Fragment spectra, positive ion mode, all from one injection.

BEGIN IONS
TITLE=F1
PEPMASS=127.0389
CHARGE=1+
71.049 12 C4H7O+
81.034 35 C5H5O+
81.070 2
83.013 1
84.044 1
84.960 2
85.028 3 C4H5O2+
85.945 1
97.028 1
98.984 2
99.044 14 C5H7O2+
100.024 1
103.956 1
105.003 2
109.028 55 C6H5O2+
110.024 6
116.972 3
118.943 1
121.967 1
127.039 100 C6H7O3+ (precursor)
END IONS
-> Composition C6H7O3+; not identified further. Confidence 1.00. Eluted at 323 s.

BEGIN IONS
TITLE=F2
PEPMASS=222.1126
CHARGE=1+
91.054 36 C7H7+
107.049 4 C7H7O+
118.041 10 C8H6O+•
119.049 67 C8H7O+
135.044 35 C8H7O2+
163.039 22 C9H7O3+
178.123 51 C11H16NO+
222.113 100 C12H16NO3+ (precursor)
END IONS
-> Composition C12H16NO3+; not identified further. Confidence 1.00. Eluted at 328 s.

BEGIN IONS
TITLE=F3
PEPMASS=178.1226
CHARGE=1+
91.054 40 C7H7+
118.086 2
119.049 76 C8H7O+
150.055 7
154.942 2
172.954 11
178.123 100 C11H16NO+ (precursor)
END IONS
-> Composition C11H16NO+; not identified further. Confidence 1.00. Eluted at 329 s.
Candidates for C11H16NO [M]+, with the chance of each: [(E)-2-(4-hydroxyphenyl)ethenyl]-trimethylazanium, C[N+](C)(C)C=Cc1ccc(O)cc1 (12%); trimethyl(phenacyl)azanium, C[N+](C)(C)CC(=O)c1ccccc1 (10%); trimethyl-(4-methylbenzoyl)azanium, Cc1ccc(C(=O)[N+](C)(C)C)cc1 (6%); (2-formylphenyl)methyl-trimethylazanium, C[N+](C)(C)Cc1ccccc1C=O (5%); other (67%)

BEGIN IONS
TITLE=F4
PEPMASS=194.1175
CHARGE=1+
72.081 12 C4H10N+
73.084 8
95.049 2
105.034 44 C7H5O+
106.037 58
107.049 12 C7H7O+
134.060 2
135.044 93 C8H7O2+
148.076 3
149.060 2
166.086 2
170.914 4
170.990 5
176.107 4
177.110 72
184.956 4
188.925 18
189.001 6
194.118 100 C11H16NO2+ (precursor)
END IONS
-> Composition C11H16NO2+; not identified further. Confidence 0.96. Eluted at 329 s.

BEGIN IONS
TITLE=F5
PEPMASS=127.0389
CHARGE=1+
71.049 10 C4H7O+
81.034 31 C5H5O+
81.070 1
83.013 1
84.044 1
84.960 1
85.028 2 C4H5O2+
97.028 1
99.044 14 C5H7O2+
109.028 52 C6H5O2+
110.024 5
116.972 3
127.039 100 C6H7O3+ (precursor)
END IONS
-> Composition C6H7O3+; not identified further. Confidence 1.00. Eluted at 332 s.

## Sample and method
Species: Solanum lycopersicum
Mass spectrometer: Q Exactive
Preparation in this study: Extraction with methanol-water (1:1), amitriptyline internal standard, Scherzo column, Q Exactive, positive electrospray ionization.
Sample: extract: methanol-water (1:1); material: Stem; method: Scherzo column, positive ESI, Q Exactive
Study: Tomato Endophyte Positive Mode
MassIVE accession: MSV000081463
